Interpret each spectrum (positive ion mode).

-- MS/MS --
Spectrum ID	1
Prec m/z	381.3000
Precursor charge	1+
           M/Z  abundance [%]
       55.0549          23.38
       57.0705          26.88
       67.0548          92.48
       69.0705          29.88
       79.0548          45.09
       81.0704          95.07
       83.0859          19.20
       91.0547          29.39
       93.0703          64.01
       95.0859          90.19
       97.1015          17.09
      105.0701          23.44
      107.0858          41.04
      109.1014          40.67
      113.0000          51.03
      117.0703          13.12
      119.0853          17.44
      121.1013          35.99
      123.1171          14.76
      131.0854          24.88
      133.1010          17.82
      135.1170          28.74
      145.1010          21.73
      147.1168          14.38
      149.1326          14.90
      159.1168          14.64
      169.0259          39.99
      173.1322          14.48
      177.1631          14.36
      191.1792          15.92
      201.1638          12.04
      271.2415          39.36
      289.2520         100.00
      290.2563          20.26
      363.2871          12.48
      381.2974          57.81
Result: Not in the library, but it fragments like MG 18:3 offset by +28.0313 = +C2H4. That gives C23H40O4 ([M+H]+). Reads as C2H4 more (chain two carbons longer, or two methyls). The link is tentative. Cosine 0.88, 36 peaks. Retention 193 s.
Peak assignments: 55.0549 C4H7+ | 57.0705 C4H9+ | 67.0548 C5H7+ | 69.0705 C5H9+ | 79.0548 C6H7+ | 81.0704 C6H9+ | 83.0859 C6H11+ | 91.0547 C7H7+ | 93.0703 C7H9+ | 95.0859 C7H11+ | 97.1015 C7H13+ | 105.0701 C8H9+ | 107.0858 C8H11+ | 109.1014 C8H13+ | 117.0703 C9H9+ | 119.0853 C9H11+ | 121.1013 C9H13+ | 123.1171 C9H15+ | 131.0854 C10H11+ | 133.1010 C10H13+ | 135.1170 C10H15+ | 145.1010 C11H13+ | 147.1168 C11H15+ | 149.1326 C11H17+ | 159.1168 C12H15+ | 173.1322 C13H17+ | 191.1792 C14H23+ | 201.1638 C15H21+ | 271.2415 C20H31+ | 289.2520 C20H33O+ loss of C3H8O3 | 381.2974 C23H41O4+ precursor

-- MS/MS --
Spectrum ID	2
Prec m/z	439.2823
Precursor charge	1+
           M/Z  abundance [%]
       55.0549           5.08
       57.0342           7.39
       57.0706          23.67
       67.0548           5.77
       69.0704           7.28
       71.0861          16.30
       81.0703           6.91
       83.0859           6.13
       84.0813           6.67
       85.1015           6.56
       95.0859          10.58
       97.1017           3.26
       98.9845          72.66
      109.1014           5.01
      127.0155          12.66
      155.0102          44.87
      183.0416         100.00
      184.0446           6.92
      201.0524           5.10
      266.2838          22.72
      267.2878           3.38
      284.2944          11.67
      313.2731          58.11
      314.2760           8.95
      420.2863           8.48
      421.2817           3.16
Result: Likely formula C21H43O7P ([M+H]+, ion C21H44O7P+). Class: Glycerophospholipids. Estimated probability 0.95. Retention 198 s.
Peak assignments: 55.0549 C4H7+ | 57.0342 C3H5O+ | 57.0706 C4H9+ | 67.0548 C5H7+ | 69.0704 C5H9+ | 71.0861 C5H11+ | 81.0703 C6H9+ | 83.0859 C6H11+ | 85.1015 C6H13+ | 95.0859 C7H11+ | 98.9845 H4O4P+ | 109.1014 C8H13+ | 127.0155 C2H8O4P+ | 155.0102 C3H8O5P+ | 183.0416 C5H12O5P+ | 201.0524 C5H14O6P+ | 313.2731 C19H37O3+
Candidates for C21H43O7P [M+H]+, with the chance of each: CCCCCCCCCCCCCCCC(=O)OCC(O)COP(=O)(O)OCC: 44% | CCCCCCCCCCCCCCCC(=O)OCC(O)COP(=O)(OC)OC: 16% | none of these: 40%

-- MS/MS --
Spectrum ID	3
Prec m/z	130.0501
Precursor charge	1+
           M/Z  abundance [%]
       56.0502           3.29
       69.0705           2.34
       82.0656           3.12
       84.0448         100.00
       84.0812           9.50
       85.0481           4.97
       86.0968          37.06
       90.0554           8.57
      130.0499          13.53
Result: The ion is C5H8NO3+. Class: Carboxylic acids and derivatives. Possibly formed in the source. Estimated probability 1.00. Retention 201 s.
Peak assignments: 84.0448 C4H6NO+ loss of CH2O2 | 130.0499 C5H8NO3+ precursor

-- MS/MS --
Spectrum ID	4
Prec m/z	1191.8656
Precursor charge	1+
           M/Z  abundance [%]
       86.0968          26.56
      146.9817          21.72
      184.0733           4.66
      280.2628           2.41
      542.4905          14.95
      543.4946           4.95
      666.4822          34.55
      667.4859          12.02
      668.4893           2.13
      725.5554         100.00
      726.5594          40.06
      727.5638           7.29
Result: Unassigned. Retention 222 s.

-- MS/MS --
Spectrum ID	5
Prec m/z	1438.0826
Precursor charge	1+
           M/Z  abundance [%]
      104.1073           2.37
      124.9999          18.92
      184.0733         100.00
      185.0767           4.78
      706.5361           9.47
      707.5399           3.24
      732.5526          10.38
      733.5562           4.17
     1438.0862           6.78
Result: Not annotated. Retention 234 s.

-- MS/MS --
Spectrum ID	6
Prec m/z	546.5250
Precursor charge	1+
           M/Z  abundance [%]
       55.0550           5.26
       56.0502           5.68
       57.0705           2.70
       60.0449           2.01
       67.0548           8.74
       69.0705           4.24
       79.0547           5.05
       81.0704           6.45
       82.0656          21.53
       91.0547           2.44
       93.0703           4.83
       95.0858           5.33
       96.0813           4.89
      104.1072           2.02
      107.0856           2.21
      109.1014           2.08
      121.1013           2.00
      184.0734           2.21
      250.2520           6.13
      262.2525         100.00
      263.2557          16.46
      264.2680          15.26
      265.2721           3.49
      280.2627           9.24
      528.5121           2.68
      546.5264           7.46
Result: The ion is C36H68NO2+. Estimated probability 1.00. Retention 248 s.
Peak assignments: 55.0550 C4H7+ | 56.0502 C3H6N+ | 67.0548 C5H7+ | 69.0705 C5H9+ | 79.0547 C6H7+ | 81.0704 C6H9+ | 82.0656 C5H8N+ | 93.0703 C7H9+ | 95.0858 C7H11+ | 96.0813 C6H10N+ | 262.2525 C18H32N+ | 546.5264 C36H68NO2+ precursor

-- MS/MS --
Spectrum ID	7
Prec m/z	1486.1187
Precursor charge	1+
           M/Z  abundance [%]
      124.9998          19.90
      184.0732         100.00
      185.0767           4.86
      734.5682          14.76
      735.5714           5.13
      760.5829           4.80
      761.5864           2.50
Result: Unassigned. Retention 249 s.

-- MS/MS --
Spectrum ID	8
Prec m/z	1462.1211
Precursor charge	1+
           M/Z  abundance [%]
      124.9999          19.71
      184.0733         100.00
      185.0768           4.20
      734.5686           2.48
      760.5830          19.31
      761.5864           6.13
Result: Unassigned. Retention 255 s.

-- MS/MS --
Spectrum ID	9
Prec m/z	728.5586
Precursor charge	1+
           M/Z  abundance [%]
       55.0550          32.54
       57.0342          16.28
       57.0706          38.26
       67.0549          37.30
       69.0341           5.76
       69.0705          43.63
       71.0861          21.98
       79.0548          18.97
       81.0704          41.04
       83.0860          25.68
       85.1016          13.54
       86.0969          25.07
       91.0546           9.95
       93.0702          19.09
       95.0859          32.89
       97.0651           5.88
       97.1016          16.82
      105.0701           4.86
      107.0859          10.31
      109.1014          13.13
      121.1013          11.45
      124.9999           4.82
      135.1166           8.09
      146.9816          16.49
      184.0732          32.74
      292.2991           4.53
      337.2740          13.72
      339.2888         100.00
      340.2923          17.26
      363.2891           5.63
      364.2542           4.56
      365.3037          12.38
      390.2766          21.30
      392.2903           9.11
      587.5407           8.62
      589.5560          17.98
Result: The ion is C39H80NNaO7P+. Class: Glycerophospholipids. Another ion of the same compound would help confirm this. Estimated probability 0.91. Retention 278 s.
Peak assignments: 55.0550 C4H7+ | 57.0342 C3H5O+ | 57.0706 C4H9+ | 67.0549 C5H7+ | 69.0341 C4H5O+ | 69.0705 C5H9+ | 71.0861 C5H11+ | 79.0548 C6H7+ | 81.0704 C6H9+ | 83.0860 C6H11+ | 85.1016 C6H13+ | 86.0969 C5H12N+ | 91.0546 C7H7+ | 93.0702 C7H9+ | 95.0859 C7H11+ | 97.0651 C6H9O+ | 97.1016 C7H13+ | 105.0701 C8H9+ | 107.0859 C8H11+ | 109.1014 C8H13+ | 121.1013 C9H13+ | 135.1166 C10H15+ | 146.9816 C2H5NaO4P+ | 292.2991 C18H39NNa+ | 337.2740 C21H37O3+ | 365.3037 C21H42NaO3+ | 587.5407 C37H72NaO3+ | 589.5560 C37H74NaO3+

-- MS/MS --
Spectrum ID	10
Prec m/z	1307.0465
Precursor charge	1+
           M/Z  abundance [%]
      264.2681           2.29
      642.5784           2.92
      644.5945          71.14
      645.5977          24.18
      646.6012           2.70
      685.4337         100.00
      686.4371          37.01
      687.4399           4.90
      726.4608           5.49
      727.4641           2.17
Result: Unknown. Retention 300 s.

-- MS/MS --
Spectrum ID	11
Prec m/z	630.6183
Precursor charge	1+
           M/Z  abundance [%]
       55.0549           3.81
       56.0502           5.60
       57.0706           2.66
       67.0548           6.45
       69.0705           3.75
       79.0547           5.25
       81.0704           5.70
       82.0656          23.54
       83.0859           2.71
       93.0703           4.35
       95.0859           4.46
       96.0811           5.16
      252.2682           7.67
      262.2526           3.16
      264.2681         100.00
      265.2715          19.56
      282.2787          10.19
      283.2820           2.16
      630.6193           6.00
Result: The ion is C42H80NO2+. Class: Sphingolipids. Estimated probability 1.00. Retention 301 s.
Peak assignments: 56.0502 C3H6N+ | 67.0548 C5H7+ | 79.0547 C6H7+ | 81.0704 C6H9+ | 82.0656 C5H8N+ | 93.0703 C7H9+ | 95.0859 C7H11+ | 96.0811 C6H10N+ | 252.2682 C17H34N+ | 264.2681 C18H34N+ | 282.2787 C18H36NO+ | 630.6193 C42H80NO2+ precursor

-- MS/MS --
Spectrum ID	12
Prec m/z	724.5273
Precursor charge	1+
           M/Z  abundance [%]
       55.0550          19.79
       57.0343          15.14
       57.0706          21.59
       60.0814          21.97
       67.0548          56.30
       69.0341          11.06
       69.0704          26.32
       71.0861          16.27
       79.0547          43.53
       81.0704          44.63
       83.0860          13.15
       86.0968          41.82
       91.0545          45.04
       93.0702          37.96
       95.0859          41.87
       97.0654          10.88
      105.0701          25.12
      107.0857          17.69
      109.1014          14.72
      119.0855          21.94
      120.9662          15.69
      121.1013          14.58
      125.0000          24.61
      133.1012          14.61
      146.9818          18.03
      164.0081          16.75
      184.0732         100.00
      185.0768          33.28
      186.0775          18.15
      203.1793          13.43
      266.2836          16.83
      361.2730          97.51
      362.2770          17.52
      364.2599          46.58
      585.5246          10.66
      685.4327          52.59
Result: The ion is C39H76NNaO7P+. Class: Glycerophospholipids. Another ion of the same compound would help confirm this. Estimated probability 0.94. Retention 308 s.
Peak assignments: 55.0550 C4H7+ | 57.0343 C3H5O+ | 57.0706 C4H9+ | 60.0814 C3H10N+ | 67.0548 C5H7+ | 69.0341 C4H5O+ | 69.0704 C5H9+ | 71.0861 C5H11+ | 79.0547 C6H7+ | 81.0704 C6H9+ | 83.0860 C6H11+ | 86.0968 C5H12N+ | 91.0545 C7H7+ | 93.0702 C7H9+ | 95.0859 C7H11+ | 97.0654 C6H9O+ | 105.0701 C8H9+ | 107.0857 C8H11+ | 109.1014 C8H13+ | 119.0855 C9H11+ | 121.1013 C9H13+ | 133.1012 C10H13+ | 146.9818 C2H5NaO4P+ | 164.0081 C2H8NNaO4P+ | 203.1793 C15H23+ | 585.5246 C37H70NaO3+

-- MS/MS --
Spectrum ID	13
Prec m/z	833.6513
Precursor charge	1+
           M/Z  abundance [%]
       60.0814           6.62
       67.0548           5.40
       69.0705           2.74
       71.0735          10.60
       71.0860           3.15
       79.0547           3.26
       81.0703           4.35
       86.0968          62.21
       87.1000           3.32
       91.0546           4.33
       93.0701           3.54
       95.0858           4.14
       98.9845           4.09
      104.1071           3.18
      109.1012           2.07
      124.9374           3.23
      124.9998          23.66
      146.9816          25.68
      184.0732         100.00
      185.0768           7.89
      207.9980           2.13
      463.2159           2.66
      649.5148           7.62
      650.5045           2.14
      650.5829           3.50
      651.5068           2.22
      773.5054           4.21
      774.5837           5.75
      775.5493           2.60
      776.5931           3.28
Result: The ion is C47H91N2NaO6P+. Estimated probability 0.95. Retention 339 s.
Peak assignments: 60.0814 C3H10N+ | 67.0548 C5H7+ | 81.0703 C6H9+ | 86.0968 C5H12N+ | 91.0546 C7H7+ | 95.0858 C7H11+ | 146.9816 C2H5NaO4P+

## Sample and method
Organism: Mus musculus
MS platform: Q Exactive Plus
Sample metadata: time: 10 days of treatment; material: large intestine tissue; intestine segment position: C; health: acute Chagas disease (T. cruzi infected); treatment: carnitine
Title: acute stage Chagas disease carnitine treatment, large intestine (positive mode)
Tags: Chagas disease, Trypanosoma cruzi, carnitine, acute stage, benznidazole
